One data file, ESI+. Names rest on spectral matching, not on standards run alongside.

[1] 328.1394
80.0497 15 C5H6N+
88.0397 8 C3H6NO2+
93.0697 15 C7H9+
111.0808 9 C7H11O+
113.0961 12 C7H13O+
126.0550 16 C6H8NO2+
133.1013 12 C10H13+ loss of C5H9NO7
145.1016 12 C11H13+ loss of C4H9NO7
152.0706 12 C8H10NO2+ loss of C7H12O5
161.0958 9 C11H13O+ loss of C4H9NO6
173.0957 25 C12H13O+ loss of C3H9NO6
177.0913 9 C11H13O2+ loss of C4H9NO5
191.1064 17 C12H15O2+ loss of C3H7NO5
200.1068 26 C13H14NO+ loss of C2H8O6
201.0912 12 C13H13O2+ loss of C2H9NO5
218.1186 21 C13H16NO2+ loss of C2H6O5
219.1018 10 C13H15O3+ loss of C2H7NO4
237.1121 15 C13H17O4+ loss of C2H5NO3
238.1081 17 C12H16NO4+ loss of C3H6O3
238.1441 10 C13H20NO3+ loss of C2H2O4
246.1126 34 C14H16NO3+ loss of CH6O4
264.1230 46 C14H18NO4+ loss of CH2O2 + H2O
282.1343 24 C14H20NO5+ loss of CH2O2
292.1183 19 C15H18NO5+ loss of 2 H2O
310.1285 100 C15H20NO6+ loss of H2O
314.2472 9
314.3214 8
328.1391 95 precursor
Interpretation: Ion C15H22NO7+, likely [M+H]+ of C15H21NO7; structure open. Class: Carboxylic acids and derivatives. tR 2.3 min.
Candidates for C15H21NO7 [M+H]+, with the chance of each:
CC(=CC1OC(=O)C(C)C1O)C1CNC(C(=O)O)C1CC(=O)O 0.09
CC(=CCC(=O)C(C)C(=O)O)C1CNC(C(=O)O)C1CC(=O)O 0.05
none of these 0.86

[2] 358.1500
80.0498 22 C5H6N+
97.0284 12 C5H5O2+
126.0550 9 C6H8NO2+
129.0546 8 C6H9O3+
136.0757 19 C8H10NO+
137.0601 25 C8H9O2+
140.0707 21 C7H10NO2+
152.0704 13 C8H10NO2+
166.0866 11 C9H12NO2+ loss of C7H12O6
184.0972 10 C9H14NO3+ loss of C7H10O5
196.0973 8 C10H14NO3+ loss of C6H10O5
197.1040 8
198.0922 8 C13H12NO+ loss of C3H12O7
216.1024 24 C13H14NO2+ loss of C3H10O6
234.1127 10 C13H16NO3+ loss of C3H8O5
242.1023 9 C11H16NO5+ loss of C5H8O3
244.0972 11 C14H14NO3+ loss of C2H10O5
260.1129 8 C11H18NO6+ loss of C5H6O2
262.1081 25 C14H16NO4+ loss of C2H8O4
276.1233 8 C15H18NO4+ loss of CH6O4
290.1031 8 C15H16NO5+ loss of CH8O3
294.1334 15 C15H20NO5+ loss of CH2O2 + H2O
308.1131 15 C15H18NO6+ loss of CH6O2
312.1446 100 C15H22NO6+ loss of CH2O2
322.1295 11 C16H20NO6+ loss of 2 H2O
326.1233 15 C15H20NO7+ loss of CH4O
340.1396 15 C16H22NO7+ loss of H2O
358.1497 98 precursor
Interpretation: Ion C16H24NO8+, likely [M+H]+ of C16H23NO8; structure open. tR 2.2 min.

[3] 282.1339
80.0497 7 C5H6N+
105.0699 4 C8H9+ loss of C6H11NO5
107.0856 5 C8H11+ loss of C6H9NO5
111.0806 50 C7H11O+ loss of C7H9NO4
126.0552 8 C6H8NO2+ loss of C8H12O3
131.0854 4 C10H11+ loss of C4H9NO5
132.0808 9 C9H10N+ loss of C5H10O5
149.0963 19 C10H13O+ loss of C4H7NO4
151.0756 9 C9H11O2+ loss of C5H9NO3
152.0709 4 C8H10NO2+ loss of C6H10O3
159.0806 6 C11H11O+ loss of C3H9NO4
160.0762 9 C10H10NO+ loss of C4H10O4
173.0964 5 C12H13O+ loss of C2H7NO4
176.1072 4 C11H14NO+ loss of C3H6O4
178.0866 20 C10H12NO2+ loss of C4H8O3
190.1222 9 C12H16NO+ loss of C2H4O4
191.1068 12 C12H15O2+ loss of C2H5NO3
194.1181 11 C11H16NO2+ loss of C3H4O3
198.0764 6 C9H12NO4+ loss of C5H8O
209.1176 13 C12H17O3+ loss of C2H3NO2
218.1179 8 C13H16NO2+ loss of CH2O2 + H2O
222.1127 4 C12H16NO3+ loss of C2H4O2
224.0920 16 C11H14NO4+ loss of C3H6O
236.0912 4 C12H14NO4+ loss of C2H6O
236.1285 56 C13H18NO3+ loss of CH2O2
240.1235 8 C12H18NO4+ loss of C2H2O
264.1239 12 C14H18NO4+ loss of H2O
282.1340 100 precursor
Interpretation: The ion is C14H20NO5+. Class: Carboxylic acids and derivatives. tR 2.3 min.

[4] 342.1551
93.0700 7 C7H9+
95.0857 7 C7H11+
111.0806 8 C7H11O+
131.0857 3
133.1010 2
139.0754 2
145.1013 15 C11H13+ loss of C5H11NO7
147.0809 2
159.0807 12 C11H11O+ loss of C5H13NO6
172.1125 2
173.0963 100 C12H13O+ loss of C4H11NO6
177.0911 16 C11H13O2+ loss of C5H11NO5
191.1071 7 C12H15O2+ loss of C4H9NO5
200.1071 9 C13H14NO+ loss of C3H10O6
201.0912 70 C13H13O2+ loss of C3H11NO5
218.1176 3
219.1021 6 C13H15O3+ loss of C3H9NO4
228.1018 4
229.0867 3
233.1176 28 C14H17O3+ loss of C2H7NO4
246.1125 2
251.1282 7 C14H19O4+ loss of C2H5NO3
260.1281 5 C15H18NO3+ loss of CH6O4
278.1393 6 C15H20NO4+ loss of CH2O2 + H2O
306.1341 4
310.1290 2
324.1446 56 C16H22NO6+ loss of H2O
342.1551 8 precursor
Interpretation: Ion C16H24NO7+, likely [M+H]+ of C16H23NO7; structure open. tR 2.9 min.

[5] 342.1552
93.0700 7 C7H9+
95.0857 6 C7H11+
111.0805 8 C7H11O+
131.0856 4 C10H11+
139.0754 3
145.1013 16 C11H13+ loss of C5H11NO7
152.0701 2
159.0806 12 C11H11O+ loss of C5H13NO6
173.0963 100 C12H13O+ loss of C4H11NO6
177.0912 14 C11H13O2+ loss of C5H11NO5
183.0812 2
191.1067 7 C12H15O2+ loss of C4H9NO5
200.1072 10 C13H14NO+ loss of C3H10O6
201.0912 65 C13H13O2+ loss of C3H11NO5
205.1226 2
218.1173 3
219.1015 5 C13H15O3+ loss of C3H9NO4
228.1019 4
229.0859 3
233.1176 22 C14H17O3+ loss of C2H7NO4
246.1121 3
251.1278 5 C14H19O4+ loss of C2H5NO3
260.1278 5 C15H18NO3+ loss of CH6O4
278.1394 5 C15H20NO4+ loss of CH2O2 + H2O
306.1340 3
310.1273 4
324.1446 49 C16H22NO6+ loss of H2O
342.1548 9 precursor
Interpretation: Ion C16H24NO7+, likely [M+H]+ of C16H23NO7; structure open. tR 2.6 min.

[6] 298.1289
105.0701 11 C8H9+ loss of C6H11NO6
119.0856 8 C9H11+ loss of C5H9NO6
131.0857 25 C10H11+ loss of C4H9NO6
133.1014 16 C10H13+ loss of C4H7NO6
145.0649 7 C10H9O+ loss of C4H11NO5
145.1013 60 C11H13+ loss of C3H7NO6
147.0809 6 C10H11O+ loss of C4H9NO5
147.1170 20 C11H15+ loss of C3H5NO6
149.0961 10 C10H13O+ loss of C4H7NO5
159.0807 23 C11H11O+ loss of C3H9NO5
161.0963 8 C11H13O+ loss of C3H7NO5
163.1119 8 C11H15O+ loss of C3H5NO5
173.0963 47 C12H13O+ loss of C2H7NO5
177.0912 72 C11H13O2+ loss of C3H7NO4
187.0757 12 C12H11O2+ loss of C2H9NO4
188.0712 7 C11H10NO2+ loss of C3H10O4
188.1071 23 C12H14NO+ loss of C2H6O5
191.0712 7 C11H11O3+ loss of C3H9NO3
191.1068 77 C12H15O2+ loss of C2H5NO4
201.0911 13 C13H13O2+ loss of CH7NO4
202.0863 27 C12H12NO2+ loss of C2H8O4
205.0860 6 C12H13O3+ loss of C2H7NO3
216.1023 100 C13H14NO2+ loss of CH6O4
220.0973 7 C12H14NO3+ loss of C2H6O3
234.1128 69 C13H16NO3+ loss of CH2O2 + H2O
244.0973 35 C14H14NO3+ loss of 3 H2O
262.1078 85 C14H16NO4+ loss of 2 H2O
280.1184 30 C14H18NO5+ loss of H2O
Interpretation: Ion C14H20NO6+, likely [M+H]+ of C14H19NO6; structure open. tR 3.1 min.

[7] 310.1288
80.0497 6 C5H6N+
80.9481 6
93.0700 13 C7H9+
95.0857 13 C7H11+
111.0805 21 C7H11O+ loss of C8H9NO5
112.0394 7 C5H6NO2+ loss of C10H14O4
131.0858 10 C10H11+ loss of C5H9NO6
133.1015 7 C10H13+ loss of C5H7NO6
145.1008 20 C11H13+ loss of C4H7NO6
147.0806 5 C10H11O+ loss of C5H9NO5
152.0706 7 C8H10NO2+ loss of C7H10O4
159.0810 19 C11H11O+ loss of C4H9NO5
173.0963 100 C12H13O+ loss of C3H7NO5
177.0911 25 C11H13O2+ loss of C4H7NO4
187.0760 6 C12H11O2+ loss of C3H9NO4
188.1069 6 C12H14NO+ loss of C3H6O5
191.1070 12 C12H15O2+ loss of C3H5NO4
200.1068 23 C13H14NO+ loss of C2H6O5
201.0915 39 C13H13O2+ loss of C2H7NO4
218.1179 14 C13H16NO2+ loss of C2H4O4
219.1016 26 C13H15O3+ loss of C2H5NO3
228.1017 11 C14H14NO2+ loss of CH6O4
229.0867 6 C14H13O3+ loss of CH7NO3
237.1126 19 C13H17O4+ loss of C2H3NO2
246.1127 43 C14H16NO3+ loss of CH2O2 + H2O
264.1230 29 C14H18NO4+ loss of CH2O2
292.1187 29 C15H18NO5+ loss of H2O
310.1293 78 precursor
Interpretation: The ion is C15H20NO6+. tR 3.0 min.

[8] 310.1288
80.0496 6 C5H6N+
93.0700 11 C7H9+
95.0857 10 C7H11+
101.0599 5 C5H9O2+
111.0804 10 C7H11O+ loss of C8H9NO5
145.1011 15 C11H13+ loss of C4H7NO6
147.0805 17 C10H11O+ loss of C5H9NO5
152.0711 10 C8H10NO2+ loss of C7H10O4
157.1015 4 C12H13+ loss of C3H7NO6
159.0809 17 C11H11O+ loss of C4H9NO5
173.0963 90 C12H13O+ loss of C3H7NO5
177.0906 9 C11H13O2+ loss of C4H7NO4
187.0762 4 C12H11O2+ loss of C3H9NO4
191.1062 6 C12H15O2+ loss of C3H5NO4
200.1065 22 C13H14NO+ loss of C2H6O5
201.0912 33 C13H13O2+ loss of C2H7NO4
218.1181 11 C13H16NO2+ loss of C2H4O4
219.1017 30 C13H15O3+ loss of C2H5NO3
228.1028 10 C14H14NO2+ loss of CH6O4
237.1122 9 C13H17O4+ loss of C2H3NO2
246.1135 23 C14H16NO3+ loss of CH2O2 + H2O
250.1088 4
264.1237 27 C14H18NO4+ loss of CH2O2
274.1063 7
275.1280 4
292.1190 26 C15H18NO5+ loss of H2O
293.1393 6
310.1290 100 precursor
Interpretation: The ion is C15H20NO6+. tR 2.4 min.

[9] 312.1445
80.0496 6 C5H6N+
88.0396 12 C3H6NO2+
95.0856 6 C7H11+
107.0855 9
114.0550 6
126.0550 7 C6H8NO2+ loss of C9H14O4
135.0804 8
137.0967 13
147.0805 6
152.0708 13 C8H10NO2+ loss of C7H12O4
157.1013 8 C12H13+ loss of C3H9NO6
161.0968 14 C11H13O+ loss of C4H9NO5
173.0961 9 C12H13O+ loss of C3H9NO5
175.1116 7 C12H15O+ loss of C3H7NO5
192.1020 8 C11H14NO2+ loss of C4H8O4
198.0761 6 C9H12NO4+ loss of C6H10O2
200.0921 16
202.1226 32 C13H16NO+ loss of C2H6O5
203.1078 11 C13H15O2+ loss of C2H7NO4
220.1340 31 C13H18NO2+ loss of C2H4O4
221.1175 35 C13H17O3+ loss of C2H5NO3
230.1181 35 C14H16NO2+ loss of CH6O4
238.1065 7
248.1285 85 C14H18NO3+ loss of CH2O2 + H2O
266.1392 62 C14H20NO4+ loss of CH2O2
276.1230 22 C15H18NO4+ loss of 2 H2O
294.1338 69 C15H20NO5+ loss of H2O
312.1445 100 precursor
Interpretation: [M+H]+ of C15H21NO6. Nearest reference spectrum 3-Pyrrolidineacetic acid, 2-carboxy-4-[(1Z,3E,5R)-5-carboxy-1-methyl-1,3-hexadien-1-yl]-, (2S,3S,4S)-, CC(=CC=CC(C)C(=O)O)C1CNC(C(=O)O)C1CC(=O)O; the fit is partial, so an isomer is as likely. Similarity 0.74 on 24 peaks. tR 3.1 min.

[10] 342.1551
80.0496 4
80.9481 2
88.0395 100 C3H6NO2+
93.0699 5 C7H9+
95.0856 5 C7H11+
109.0647 2
111.0805 6 C7H11O+
126.0553 3
166.0865 3
173.0966 12 C12H13O+ loss of C4H11NO6
200.1071 7 C13H14NO+ loss of C3H10O6
201.0914 5 C13H13O2+ loss of C3H11NO5
218.1186 4 C13H16NO2+ loss of C3H8O5
219.1019 3
228.1020 3
232.0970 4
237.1125 3
246.1122 6 C14H16NO3+ loss of C2H8O4
264.1245 5
278.1031 3
282.1346 3
296.1132 2
306.1340 7 C16H20NO5+ loss of 2 H2O
307.1164 4
314.3661 4
324.1071 3
324.1445 47 C16H22NO6+ loss of H2O
342.1552 14 precursor
Interpretation: The ion is C16H24NO7+. tR 2.3 min.

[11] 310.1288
80.0498 5 C5H6N+
91.0546 6 C7H7+
93.0701 14 C7H9+
95.0855 11 C7H11+
111.0805 14 C7H11O+ loss of C8H9NO5
131.0858 7 C10H11+ loss of C5H9NO6
139.0758 6 C8H11O2+ loss of C7H9NO4
145.1010 19 C11H13+ loss of C4H7NO6
147.0808 5 C10H11O+ loss of C5H9NO5
147.1166 4 C11H15+ loss of C4H5NO6
152.0705 7 C8H10NO2+ loss of C7H10O4
157.1018 5 C12H13+ loss of C3H7NO6
159.0805 21 C11H11O+ loss of C4H9NO5
173.0963 100 C12H13O+ loss of C3H7NO5
175.1124 5 C12H15O+ loss of C3H5NO5
177.0912 23 C11H13O2+ loss of C4H7NO4
191.1070 14 C12H15O2+ loss of C3H5NO4
200.1068 22 C13H14NO+ loss of C2H6O5
201.0912 46 C13H13O2+ loss of C2H7NO4
218.1173 8 C13H16NO2+ loss of C2H4O4
219.1023 36 C13H15O3+ loss of C2H5NO3
228.1029 9 C14H14NO2+ loss of CH6O4
229.0852 7
237.1136 20
246.1124 21 C14H16NO3+ loss of CH2O2 + H2O
264.1235 18 C14H18NO4+ loss of CH2O2
292.1187 15 C15H18NO5+ loss of H2O
310.1291 69 precursor
Interpretation: The ion is C15H20NO6+. tR 2.9 min.

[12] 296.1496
80.0497 3 C5H6N+
91.0543 3 C7H7+
93.0700 2 C7H9+
99.0441 3 C5H7O2+ loss of C10H15NO3
105.0700 7 C8H9+ loss of C7H13NO5
107.0856 4 C8H11+ loss of C7H11NO5
111.0805 2 C7H11O+ loss of C8H11NO4
131.0857 3 C10H11+ loss of C5H11NO5
132.0809 6 C9H10N+ loss of C6H12O5
133.0649 5 C9H9O+ loss of C6H13NO4
149.0963 27 C10H13O+ loss of C5H9NO4
159.0809 3 C11H11O+ loss of C4H11NO4
160.0760 4 C10H10NO+ loss of C5H12O4
165.0913 24 C10H13O2+ loss of C5H9NO3
176.1072 3 C11H14NO+ loss of C4H8O4
178.0865 6 C10H12NO2+ loss of C5H10O3
190.1230 4 C12H16NO+ loss of C3H6O4
191.1069 12 C12H15O2+ loss of C3H7NO3
192.1020 13 C11H14NO2+ loss of C4H8O3
205.0863 4 C12H13O3+ loss of C3H9NO2
208.1335 17 C12H18NO2+ loss of C3H4O3
222.1127 3 C12H16NO3+ loss of C3H6O2
223.1331 5 C13H19O3+ loss of C2H3NO2
232.1337 3 C14H18NO2+ loss of CH2O2 + H2O
238.1077 15 C12H16NO4+ loss of C3H6O
250.1441 37 C14H20NO3+ loss of CH2O2
254.1393 5 C13H20NO4+ loss of C2H2O
296.1496 100 precursor
Interpretation: Ion C15H22NO5+, likely [M+H]+ of C15H21NO5; structure open. tR 3.1 min.

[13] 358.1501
80.0498 23 C5H6N+
82.0655 7 C5H8N+
83.0495 11 C5H7O+
97.0286 80 C5H5O2+
106.0653 14 C7H8N+
124.0760 9 C7H10NO+
126.0551 27 C6H8NO2+
129.0547 100 C6H9O3+
137.0596 9 C8H9O2+
152.0708 27 C8H10NO2+
166.0864 8 C9H12NO2+ loss of C7H12O6
170.0815 16 C8H12NO3+ loss of C8H12O5
184.0972 13 C9H14NO3+ loss of C7H10O5
188.1072 8 C12H14NO+ loss of C4H10O7
189.0913 7 C12H13O2+ loss of C4H11NO6
198.0763 29 C9H12NO4+ loss of C7H12O4
198.0921 7 C13H12NO+ loss of C3H12O7
204.1023 9 C12H14NO2+ loss of C4H10O6
216.1032 23
230.1025 25 C10H16NO5+ loss of C6H8O3
235.0968 9 C13H15O4+ loss of C3H9NO4
244.0970 13 C14H14NO3+ loss of C2H10O5
262.1078 24 C14H16NO4+ loss of C2H8O4
280.1187 9 C14H18NO5+ loss of C2H6O3
308.1129 13 C15H18NO6+ loss of CH6O2
326.1236 19 C15H20NO7+ loss of CH4O
340.1398 13 C16H22NO7+ loss of H2O
358.1504 9 precursor
Interpretation: The ion is C16H24NO8+. tR 2.9 min.

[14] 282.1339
80.0496 8 C5H6N+
93.0700 13 C7H9+ loss of C7H11NO5
105.0699 6 C8H9+ loss of C6H11NO5
107.0855 6 C8H11+ loss of C6H9NO5
111.0806 95 C7H11O+ loss of C7H9NO4
131.0853 6 C10H11+ loss of C4H9NO5
132.0807 8 C9H10N+ loss of C5H10O5
135.0805 7 C9H11O+ loss of C5H9NO4
149.0964 23 C10H13O+ loss of C4H7NO4
151.0754 11 C9H11O2+ loss of C5H9NO3
159.0809 8 C11H11O+ loss of C3H9NO4
160.0761 18 C10H10NO+ loss of C4H10O4
172.0610 6 C7H10NO4+ loss of C7H10O
173.0962 6 C12H13O+ loss of C2H7NO4
176.1071 7 C11H14NO+ loss of C3H6O4
178.0863 23 C10H12NO2+ loss of C4H8O3
190.1234 18 C12H16NO+ loss of C2H4O4
191.1068 15 C12H15O2+ loss of C2H5NO3
194.1177 19 C11H16NO2+ loss of C3H4O3
209.1178 16 C12H17O3+ loss of C2H3NO2
218.1181 21 C13H16NO2+ loss of CH2O2 + H2O
222.1138 9
224.0920 13 C11H14NO4+ loss of C3H6O
236.1285 90 C13H18NO3+ loss of CH2O2
240.1240 7 C12H18NO4+ loss of C2H2O
247.1329 6
264.1235 20 C14H18NO4+ loss of H2O
282.1342 100 precursor
Interpretation: Ion C14H20NO5+, likely [M+H]+ of C14H19NO5; structure open. tR 2.6 min.
Candidates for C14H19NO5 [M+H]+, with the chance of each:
CC(=O)C=CC=C(C)C1CNC(C(=O)O)C1CC(=O)O (in silico) 0.22
none of these 0.78

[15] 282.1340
86.0601 5 C4H8NO+ loss of C10H12O4
93.0701 8 C7H9+ loss of C7H11NO5
105.0703 5 C8H9+ loss of C6H11NO5
107.0857 6 C8H11+ loss of C6H9NO5
111.0806 100 C7H11O+ loss of C7H9NO4
121.1012 6 C9H13+ loss of C5H7NO5
131.0861 7 C10H11+ loss of C4H9NO5
132.0810 13 C9H10N+ loss of C5H10O5
135.0804 5 C9H11O+ loss of C5H9NO4
149.0964 31 C10H13O+ loss of C4H7NO4
151.0756 11 C9H11O2+ loss of C5H9NO3
152.0708 8 C8H10NO2+ loss of C6H10O3
159.0807 20 C11H11O+ loss of C3H9NO4
160.0760 13 C10H10NO+ loss of C4H10O4
173.0962 7 C12H13O+ loss of C2H7NO4
178.0864 27 C10H12NO2+ loss of C4H8O3
190.1227 19 C12H16NO+ loss of C2H4O4
191.1070 20 C12H15O2+ loss of C2H5NO3
194.1177 18 C11H16NO2+ loss of C3H4O3
198.0761 13 C9H12NO4+ loss of C5H8O
209.1175 25 C12H17O3+ loss of C2H3NO2
218.1175 13 C13H16NO2+ loss of CH2O2 + H2O
222.1121 6 C12H16NO3+ loss of C2H4O2
224.0921 16 C11H14NO4+ loss of C3H6O
236.1285 75 C13H18NO3+ loss of CH2O2
240.1236 8 C12H18NO4+ loss of C2H2O
264.1236 12 C14H18NO4+ loss of H2O
282.1340 76 precursor
Interpretation: Ion C14H20NO5+, likely [M+H]+ of C14H19NO5; structure open. tR 2.9 min.
Candidates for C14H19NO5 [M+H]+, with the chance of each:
CC(=O)C=CC=C(C)C1CNC(C(=O)O)C1CC(=O)O (in silico) 0.22
none of these 0.78

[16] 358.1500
80.0496 8 C5H6N+
88.0395 13 C3H6NO2+
129.0448 5
137.0220 5
152.0705 6 C8H10NO2+
180.1021 5 C10H14NO2+ loss of C6H10O6
189.0910 8 C12H13O2+ loss of C4H11NO6
202.1233 9 C13H16NO+ loss of C3H8O7
203.1062 7 C13H15O2+ loss of C3H9NO6
217.0857 7 C13H13O3+ loss of C3H11NO5
230.1182 14 C14H16NO2+ loss of C2H8O6
231.1035 5
248.1289 40 C14H18NO3+ loss of C2H6O5
249.1115 8 C14H17O4+ loss of C2H7NO4
264.1595 5
266.1403 12
273.8066 6
276.1232 29 C15H18NO4+ loss of CH6O4
294.1339 37 C15H20NO5+ loss of CH2O2 + H2O
312.1450 41 C15H22NO6+ loss of CH2O2
314.2725 8
322.1290 23 C16H20NO6+ loss of 2 H2O
323.1490 7
340.1398 28 C16H22NO7+ loss of H2O
340.1755 5
358.1495 100 precursor
Interpretation: Ion C16H24NO8+, likely [M+H]+ of C16H23NO8; structure open. tR 2.5 min.

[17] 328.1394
80.0498 11 C5H6N+
93.0701 11 C7H9+
95.0856 13 C7H11+
111.0804 15 C7H11O+
126.0549 6 C6H8NO2+
145.1014 15 C11H13+ loss of C4H9NO7
147.0807 11 C10H11O+ loss of C5H11NO6
152.0704 10 C8H10NO2+ loss of C7H12O5
159.0803 19 C11H11O+ loss of C4H11NO6
173.0962 85 C12H13O+ loss of C3H9NO6
177.0913 8 C11H13O2+ loss of C4H9NO5
191.1064 8 C12H15O2+ loss of C3H7NO5
200.1070 25 C13H14NO+ loss of C2H8O6
201.0910 27 C13H13O2+ loss of C2H9NO5
218.1178 14 C13H16NO2+ loss of C2H6O5
219.1017 29 C13H15O3+ loss of C2H7NO4
228.1014 13 C14H14NO2+ loss of CH8O5
237.1124 11 C13H17O4+ loss of C2H5NO3
246.1130 25 C14H16NO3+ loss of CH6O4
254.1391 7 C13H20NO4+ loss of C2H2O3
264.1230 39 C14H18NO4+ loss of CH2O2 + H2O
274.1085 5 C15H16NO4+ loss of 3 H2O
282.1328 12
292.1180 24 C15H18NO5+ loss of 2 H2O
296.1135 7 C14H18NO6+ loss of CH4O
300.1444 14 C14H22NO6+ loss of CO
310.1286 100 C15H20NO6+ loss of H2O
328.1390 48 precursor
Interpretation: Ion C15H22NO7+, likely [M+H]+ of C15H21NO7; structure open. tR 2.6 min.

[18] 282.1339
80.0497 3 C5H6N+
93.0702 5 C7H9+ loss of C7H11NO5
95.0856 3 C7H11+ loss of C7H9NO5
105.0698 3 C8H9+ loss of C6H11NO5
107.0855 3 C8H11+ loss of C6H9NO5
111.0805 20 C7H11O+ loss of C7H9NO4
132.0807 5 C9H10N+ loss of C5H10O5
149.0962 10 C10H13O+ loss of C4H7NO4
151.0758 9 C9H11O2+ loss of C5H9NO3
152.0707 3 C8H10NO2+ loss of C6H10O3
159.0806 3 C11H11O+ loss of C3H9NO4
160.0762 6 C10H10NO+ loss of C4H10O4
161.0963 3 C11H13O+ loss of C3H7NO4
176.1068 3 C11H14NO+ loss of C3H6O4
178.0865 16 C10H12NO2+ loss of C4H8O3
190.1229 3 C12H16NO+ loss of C2H4O4
191.1066 7 C12H15O2+ loss of C2H5NO3
194.1176 10 C11H16NO2+ loss of C3H4O3
198.0765 3 C9H12NO4+ loss of C5H8O
209.1176 3 C12H17O3+ loss of C2H3NO2
218.1181 4 C13H16NO2+ loss of CH2O2 + H2O
222.1133 3 C12H16NO3+ loss of C2H4O2
224.0918 10 C11H14NO4+ loss of C3H6O
236.1285 39 C13H18NO3+ loss of CH2O2
240.1246 6
264.1227 5 C14H18NO4+ loss of H2O
265.1436 3
282.1340 100 precursor
Interpretation: The ion is C14H20NO5+. Class: Carboxylic acids and derivatives. tR 2.2 min.

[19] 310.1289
91.0543 4
93.0700 16 C7H9+
95.0856 15 C7H11+
111.0805 16 C7H11O+ loss of C8H9NO5
131.0856 8 C10H11+ loss of C5H9NO6
139.0755 4 C8H11O2+ loss of C7H9NO4
145.1013 25 C11H13+ loss of C4H7NO6
147.0804 7 C10H11O+ loss of C5H9NO5
152.0708 9 C8H10NO2+ loss of C7H10O4
159.0807 25 C11H11O+ loss of C4H9NO5
172.1122 4 C12H14N+ loss of C3H6O6
173.0963 100 C12H13O+ loss of C3H7NO5
175.1119 6 C12H15O+ loss of C3H5NO5
177.0912 26 C11H13O2+ loss of C4H7NO4
187.0755 5 C12H11O2+ loss of C3H9NO4
188.1071 4
191.1068 13 C12H15O2+ loss of C3H5NO4
200.1071 23 C13H14NO+ loss of C2H6O5
201.0912 48 C13H13O2+ loss of C2H7NO4
218.1178 10 C13H16NO2+ loss of C2H4O4
219.1018 31 C13H15O3+ loss of C2H5NO3
228.1021 10 C14H14NO2+ loss of CH6O4
229.0862 5 C14H13O3+ loss of CH7NO3
237.1124 21 C13H17O4+ loss of C2H3NO2
246.1128 20 C14H16NO3+ loss of CH2O2 + H2O
264.1233 16 C14H18NO4+ loss of CH2O2
292.1182 15 C15H18NO5+ loss of H2O
310.1288 58 precursor
Interpretation: The ion is C15H20NO6+. tR 2.9 min.

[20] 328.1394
80.0497 10 C5H6N+
88.0395 8 C3H6NO2+
93.0700 10 C7H9+
126.0551 7 C6H8NO2+
131.0857 4 C10H11+ loss of C5H11NO7
145.1013 6 C11H13+ loss of C4H9NO7
152.0707 11 C8H10NO2+ loss of C7H12O5
159.0806 9 C11H11O+ loss of C4H11NO6
172.0600 4
172.1119 4 C12H14N+ loss of C3H8O7
173.0963 18 C12H13O+ loss of C3H9NO6
177.0914 5 C11H13O2+ loss of C4H9NO5
187.0755 10 C12H11O2+ loss of C3H11NO5
191.1066 8 C12H15O2+ loss of C3H7NO5
198.0763 8 C9H12NO4+ loss of C6H10O3
200.1071 18 C13H14NO+ loss of C2H8O6
201.0910 16 C13H13O2+ loss of C2H9NO5
218.1180 17 C13H16NO2+ loss of C2H6O5
219.1019 8 C13H15O3+ loss of C2H7NO4
228.1022 9 C14H14NO2+ loss of CH8O5
237.1121 4 C13H17O4+ loss of C2H5NO3
246.1128 31 C14H16NO3+ loss of CH6O4
264.1233 63 C14H18NO4+ loss of CH2O2 + H2O
274.1075 5 C15H16NO4+ loss of 3 H2O
282.1337 26 C14H20NO5+ loss of CH2O2
292.1181 24 C15H18NO5+ loss of 2 H2O
310.1288 100 C15H20NO6+ loss of H2O
328.1394 72 precursor
Interpretation: Ion C15H22NO7+, likely [M+H]+ of C15H21NO7; structure open. tR 2.2 min.
Candidates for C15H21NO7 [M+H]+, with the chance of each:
CC(=CC1OC(=O)C(C)C1O)C1CNC(C(=O)O)C1CC(=O)O 0.08
CC(=CCC(=O)C(C)C(=O)O)C1CNC(C(=O)O)C1CC(=O)O 0.05
none of these 0.87

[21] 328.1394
80.0496 40 C5H6N+
93.0700 11 C7H9+
111.0807 8 C7H11O+
126.0553 54 C6H8NO2+
131.0854 7 C10H11+ loss of C5H11NO7
139.0756 8 C8H11O2+ loss of C7H11NO5
152.0710 20 C8H10NO2+ loss of C7H12O5
159.0811 7 C11H11O+ loss of C4H11NO6
162.0916 15 C10H12NO+ loss of C5H10O6
173.0961 18 C12H13O+ loss of C3H9NO6
177.0916 7 C11H13O2+ loss of C4H9NO5
181.0858 9 C10H13O3+ loss of C5H9NO4
191.1064 8 C12H15O2+ loss of C3H7NO5
198.0759 8 C9H12NO4+ loss of C6H10O3
200.1073 34 C13H14NO+ loss of C2H8O6
201.0912 14 C13H13O2+ loss of C2H9NO5
202.1224 8 C13H16NO+ loss of C2H6O6
218.1181 29 C13H16NO2+ loss of C2H6O5
219.1018 11 C13H15O3+ loss of C2H7NO4
228.0846 7
228.1041 11
246.1128 95 C14H16NO3+ loss of CH6O4
264.1232 89 C14H18NO4+ loss of CH2O2 + H2O
274.1080 10 C15H16NO4+ loss of 3 H2O
282.1333 23 C14H20NO5+ loss of CH2O2
292.1184 100 C15H18NO5+ loss of 2 H2O
310.1291 66 C15H20NO6+ loss of H2O
328.1392 74 precursor
Interpretation: Ion C15H22NO7+, likely [M+H]+ of C15H21NO7; structure open. tR 2.3 min.
Candidates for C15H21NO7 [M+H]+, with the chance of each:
CC(=CC1OC(=O)C(C)C1O)C1CNC(C(=O)O)C1CC(=O)O 0.21
CC(=CCC(=O)C(C)C(=O)O)C1CNC(C(=O)O)C1CC(=O)O 0.05
CC(=CC=CC(CO)C(=O)O)C1CNC(C(=O)O)C1CC(=O)O (in silico) 0.04
none of these 0.70

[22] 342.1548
80.0497 2
88.0395 100 C3H6NO2+
93.0700 4 C7H9+
95.0856 5 C7H11+
111.0805 4
126.0551 2
139.0754 2
145.1015 2
159.0804 4
173.0963 10 C12H13O+ loss of C4H11NO6
191.1078 3
200.1072 7 C13H14NO+ loss of C3H10O6
201.0916 5 C13H13O2+ loss of C3H11NO5
218.1177 4
219.1017 5 C13H15O3+ loss of C3H9NO4
228.1022 3
229.0850 2
232.1336 5 C14H18NO2+ loss of C2H6O5
237.1121 3
246.1131 5 C14H16NO3+ loss of C2H8O4
260.1282 3
264.1234 5 C14H18NO4+ loss of C2H6O3
278.1380 6
296.1480 6
306.1340 4 C16H20NO5+ loss of 2 H2O
314.2627 2
324.1447 43 C16H22NO6+ loss of H2O
342.1556 18 precursor
Interpretation: The ion is C16H24NO7+. tR 2.8 min.

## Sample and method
Mass spectrometer: Q Exactive
Method: Q Exactive
Run type: standard
Material: dainic acid A
Dataset: 220420 EcoHABMBARI0421 EnvMetabOrbi
